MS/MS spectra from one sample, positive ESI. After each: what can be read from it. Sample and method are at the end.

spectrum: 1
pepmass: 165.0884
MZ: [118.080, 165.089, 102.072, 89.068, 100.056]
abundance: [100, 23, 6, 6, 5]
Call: Not annotated. Elutes at 782 s. CE 40.

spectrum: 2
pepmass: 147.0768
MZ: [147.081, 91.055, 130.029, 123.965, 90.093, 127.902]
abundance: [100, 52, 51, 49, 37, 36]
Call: No annotation. Elutes at 782 s. CE 40.

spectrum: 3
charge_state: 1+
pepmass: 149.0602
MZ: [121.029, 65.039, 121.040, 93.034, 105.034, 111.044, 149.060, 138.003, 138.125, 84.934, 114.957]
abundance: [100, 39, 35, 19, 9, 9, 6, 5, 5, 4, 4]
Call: Ion formula C9H9O2+; adduct and structure open. Elutes at 782 s. CE 40.
Ranked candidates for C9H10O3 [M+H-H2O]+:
Ethyl salicylate, CCOC(=O)c1ccccc1O (0.19)
2-Ethoxybenzoic acid, CCOc1ccccc1C(=O)O (0.03)
something else (0.78)
Peaks:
65.039 = C5H5+
93.034 = C6H5O+
105.034 = C7H5O+
111.044 = C6H7O2+
121.029 = C7H5O2+
149.060 = precursor

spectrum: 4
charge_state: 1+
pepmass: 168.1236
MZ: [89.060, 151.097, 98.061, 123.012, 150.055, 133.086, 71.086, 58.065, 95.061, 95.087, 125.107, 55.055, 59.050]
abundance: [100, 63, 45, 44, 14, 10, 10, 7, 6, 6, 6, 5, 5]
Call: Ion formula C6H18NO4+; adduct and structure open. Class: Organooxygen compounds. Elutes at 783 s. CE 40.
Peaks:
55.055 = C4H7+
59.050 = C3H7O+
71.086 = C5H11+
89.060 = C4H9O2+
133.086 = C6H13O3+
151.097 = C6H15O4+

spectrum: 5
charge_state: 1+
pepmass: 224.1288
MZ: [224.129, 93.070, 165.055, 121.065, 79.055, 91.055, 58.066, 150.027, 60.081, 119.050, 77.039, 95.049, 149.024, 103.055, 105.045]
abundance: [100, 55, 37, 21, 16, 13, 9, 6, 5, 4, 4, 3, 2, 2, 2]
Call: Ion formula C12H18NO3+; adduct and structure open. Elutes at 784 s. CE 40.
Ranked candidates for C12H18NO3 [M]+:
tyrosine betaine, C[N+](C)(C)C(Cc1ccc(O)cc1)C(=O)O (0.10)
C[N+](C)(C)CC(OC(=O)O)c1ccccc1 (in silico) (0.05)
something else (0.85)
Peaks:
58.066 = C3H8N+
60.081 = C3H10N+
77.039 = C6H5+
79.055 = C6H7+
91.055 = C7H7+
93.070 = C7H9+
95.049 = C6H7O+
103.055 = C8H7+
119.050 = C8H7O+
121.065 = C8H9O+
165.055 = C9H9O3+
224.129 = precursor

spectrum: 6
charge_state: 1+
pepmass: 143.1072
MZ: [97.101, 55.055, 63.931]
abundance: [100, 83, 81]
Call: Ion formula C8H15O2+; adduct and structure open. Elutes at 784 s. CE 40.
Ranked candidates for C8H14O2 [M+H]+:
Cycloheptanecarboxylic acid, O=C(O)C1CCCCCC1 (0.34)
1-Methylcyclohexanecarboxylic acid, CC1(C(=O)O)CCCCC1 (0.04)
something else (0.62)
Peaks:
55.055 = C4H7+
97.101 = C7H13+

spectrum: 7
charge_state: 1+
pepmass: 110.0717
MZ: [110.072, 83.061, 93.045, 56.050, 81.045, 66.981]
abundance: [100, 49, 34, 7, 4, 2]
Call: Ion formula C5H8N3+; adduct and structure open. Elutes at 785 s. CE 40.
Peaks:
56.050 = C3H6N+
81.045 = C4H5N2+
83.061 = C4H7N2+
93.045 = C5H5N2+
110.072 = precursor

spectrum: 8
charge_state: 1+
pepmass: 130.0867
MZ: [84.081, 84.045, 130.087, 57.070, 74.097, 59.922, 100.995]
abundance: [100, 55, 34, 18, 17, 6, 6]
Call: Ion formula C6H12NO2+; adduct and structure open. Possibly formed in the source. Elutes at 785 s. CE 40.
Peaks:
57.070 = C4H9+
74.097 = C4H12N+
84.045 = C4H6NO+
84.081 = C5H10N+
130.087 = precursor

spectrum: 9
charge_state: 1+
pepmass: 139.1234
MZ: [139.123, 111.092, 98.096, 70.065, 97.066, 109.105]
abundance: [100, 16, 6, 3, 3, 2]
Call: Ion formula C8H15N2+; adduct and structure open. Elutes at 785 s. CE 40.
Peaks:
70.065 = C4H8N+
98.096 = C6H12N+
111.092 = C6H11N2+
139.123 = precursor

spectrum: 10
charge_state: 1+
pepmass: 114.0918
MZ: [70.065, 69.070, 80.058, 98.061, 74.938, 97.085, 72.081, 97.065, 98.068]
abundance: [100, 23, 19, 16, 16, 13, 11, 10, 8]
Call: Ion C6H12NO+, likely [M+H]+ of C6H11NO; structure open. Elutes at 785 s. CE 40.
Ranked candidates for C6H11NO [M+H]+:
Caprolactam, OC1=NCCCCC1 (0.07)
5-iminohexan-2-one, CC(=N)CCC(C)=O (0.03)
something else (0.90)
Peaks:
69.070 = C5H9+
70.065 = C4H8N+
72.081 = C4H10N+
97.065 = C6H9O+
98.061 = C5H8NO+

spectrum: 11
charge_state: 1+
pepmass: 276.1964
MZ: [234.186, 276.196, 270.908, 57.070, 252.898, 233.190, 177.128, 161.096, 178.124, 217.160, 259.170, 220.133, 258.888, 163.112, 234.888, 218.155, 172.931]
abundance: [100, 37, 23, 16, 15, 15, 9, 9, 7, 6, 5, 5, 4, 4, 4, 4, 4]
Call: Ion formula C17H26NO2+; adduct and structure open. Elutes at 786 s. CE 40.
Ranked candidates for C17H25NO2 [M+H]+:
CC(C)(C)c1cc(C2CC(=O)N2)cc(C(C)(C)C)c1O (in silico) (0.10)
3-(3,5-ditert-butyl-2-hydroxyphenyl)prop-2-enamide, CC(C)(C)c1cc(C=CC(N)=O)c(O)c(C(C)(C)C)c1 (0.03)
something else (0.87)
Peaks:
57.070 = C4H9+
161.096 = C11H13O+
177.128 = C12H17O+
178.124 = C11H16NO+
217.160 = C15H21O+
220.133 = C13H18NO2+
233.190 = C16H25O+
234.186 = C15H24NO+
259.170 = C17H23O2+
276.196 = precursor

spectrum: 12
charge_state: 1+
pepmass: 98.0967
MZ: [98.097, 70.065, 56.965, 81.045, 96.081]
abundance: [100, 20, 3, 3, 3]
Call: Ion formula C6H12N+; adduct and structure open. Elutes at 787 s. CE 40.
Peaks:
70.065 = C4H8N+
98.097 = precursor

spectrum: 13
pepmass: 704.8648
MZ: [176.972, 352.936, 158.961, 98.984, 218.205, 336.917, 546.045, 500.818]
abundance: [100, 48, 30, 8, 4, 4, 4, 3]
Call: Unassigned. Elutes at 787 s. CE 40.

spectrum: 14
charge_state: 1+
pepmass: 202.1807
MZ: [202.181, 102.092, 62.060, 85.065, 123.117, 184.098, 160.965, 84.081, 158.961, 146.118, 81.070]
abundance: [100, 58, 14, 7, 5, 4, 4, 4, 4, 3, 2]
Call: Putatively 4-Hydroxy-1-(2-hydroxyethyl)-2,2,6,6-tetramethylpiperidine (C11H23NO2, [M+H]+): CC1(C)CC(O)CC(C)(C)N1CCO. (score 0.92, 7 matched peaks). Elutes at 787 s. CE 40.
Peaks:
62.060 = C2H8NO+
81.070 = C6H9+
84.081 = C5H10N+ tetrahydropyridinium (piperidine type)
85.065 = C5H9O+
102.092 = C5H12NO+
123.117 = C9H15+
146.118 = C7H16NO2+
202.181 = precursor

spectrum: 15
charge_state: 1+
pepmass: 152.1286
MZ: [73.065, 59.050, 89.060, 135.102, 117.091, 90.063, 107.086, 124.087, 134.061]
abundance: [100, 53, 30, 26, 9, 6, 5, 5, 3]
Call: Ion C6H18NO3+, likely [M+NH4]+ of C6H14O3; structure open. Class: Organooxygen compounds. Elutes at 788 s. CE 40.
Ranked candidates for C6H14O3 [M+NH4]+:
2-(2-Ethoxyethoxy)ethanol, CCOCCOCCO (0.60)
something else (0.40)
Peaks:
59.050 = C3H7O+
73.065 = C4H9O+
89.060 = C4H9O2+
117.091 = C6H13O2+
135.102 = C6H15O3+

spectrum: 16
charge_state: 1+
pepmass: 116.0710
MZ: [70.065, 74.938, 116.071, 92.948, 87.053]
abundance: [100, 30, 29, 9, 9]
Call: Ion formula C5H10NO2+; adduct and structure open. Class: Carboxylic acids and derivatives. Possibly formed in the source. Elutes at 788 s. CE 40.
Peaks:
70.065 = C4H8N+
116.071 = precursor

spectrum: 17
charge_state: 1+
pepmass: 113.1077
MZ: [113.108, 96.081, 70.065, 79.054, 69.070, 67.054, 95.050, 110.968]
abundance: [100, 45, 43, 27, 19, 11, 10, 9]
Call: Ion formula C6H13N2+; adduct and structure open. Elutes at 788 s. CE 40.
Peaks:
67.054 = C5H7+
69.070 = C5H9+
70.065 = C4H8N+
96.081 = C6H10N+
113.108 = precursor

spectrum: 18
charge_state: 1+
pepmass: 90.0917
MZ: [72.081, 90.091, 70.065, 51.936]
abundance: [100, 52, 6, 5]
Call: Ion formula C4H12NO+; adduct and structure open. Class: Organonitrogen compounds. Possibly formed in the source. Elutes at 789 s. CE 40.
Peaks:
72.081 = C4H10N+
90.091 = precursor

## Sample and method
MS platform: Thermo Q Exactive HF-X Orbitrap
Run details: run type: pooled QC; method: positive ion data-dependent MS/MS; chromatography: HILIC; SeQuant ZIC- pHILIC (150 x 2.1mm,5um); material: Blood (serum)
Dataset: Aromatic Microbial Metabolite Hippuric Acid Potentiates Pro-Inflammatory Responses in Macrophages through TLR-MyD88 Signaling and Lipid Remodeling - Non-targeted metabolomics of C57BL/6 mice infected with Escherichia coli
